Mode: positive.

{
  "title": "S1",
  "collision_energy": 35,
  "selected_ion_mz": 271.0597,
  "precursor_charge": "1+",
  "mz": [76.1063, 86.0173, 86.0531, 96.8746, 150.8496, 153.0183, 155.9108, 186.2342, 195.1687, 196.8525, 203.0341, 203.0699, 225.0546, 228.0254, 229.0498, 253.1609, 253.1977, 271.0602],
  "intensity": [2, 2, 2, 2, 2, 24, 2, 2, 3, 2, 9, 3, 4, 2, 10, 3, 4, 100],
  "annotation": ["", "", "", "", "", "C7H5O4+", "", "", "", "", "C11H7O4+", "", "C14H9O3+", "", "C13H9O4+", "", "", "precursor"]
}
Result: The ion is C15H11O5+. Possibly formed in the source. It comes off at 3821 s.

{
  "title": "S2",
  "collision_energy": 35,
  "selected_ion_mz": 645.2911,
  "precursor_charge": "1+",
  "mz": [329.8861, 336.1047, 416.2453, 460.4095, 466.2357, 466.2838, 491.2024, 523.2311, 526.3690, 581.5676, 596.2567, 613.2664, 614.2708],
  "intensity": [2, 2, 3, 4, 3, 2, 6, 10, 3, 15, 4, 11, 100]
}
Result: Not annotated. It comes off at 3645 s.

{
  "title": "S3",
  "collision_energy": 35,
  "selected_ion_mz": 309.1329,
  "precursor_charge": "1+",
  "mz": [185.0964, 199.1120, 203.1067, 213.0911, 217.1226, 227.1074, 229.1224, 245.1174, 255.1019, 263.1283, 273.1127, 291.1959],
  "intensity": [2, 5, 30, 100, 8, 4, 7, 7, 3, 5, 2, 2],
  "annotation": ["", "C14H15O+", "C13H15O2+", "C14H13O2+", "C14H17O2+", "", "C15H17O2+", "C15H17O3+", "", "C15H19O4+", "", ""]
}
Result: Ion C16H21O6+, likely [M+H]+ of C16H20O6; structure open. It comes off at 3756 s.

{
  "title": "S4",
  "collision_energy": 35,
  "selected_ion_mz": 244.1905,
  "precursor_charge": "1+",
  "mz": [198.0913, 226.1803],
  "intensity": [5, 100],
  "annotation": ["", "C13H24NO2+"]
}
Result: The ion is C13H26NO3+. It comes off at 3776 s.

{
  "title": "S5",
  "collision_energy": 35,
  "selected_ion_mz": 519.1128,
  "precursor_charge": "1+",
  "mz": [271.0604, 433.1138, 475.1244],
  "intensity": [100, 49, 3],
  "annotation": ["C15H11O5+", "C21H21O10+", ""]
}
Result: The ion is C24H23O13+. It comes off at 3681 s.

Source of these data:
Listed for the study as a whole: Petroselinum crispum, blank sample
Acquired on: LTQ-FT (Thermo Fisher Scientific)
This injection: cultivar: Paramount; organism: Petroselinum crispum; tissue: shoot; treatment: greenhouse grown
Dataset: LC-MS analysis of parsley
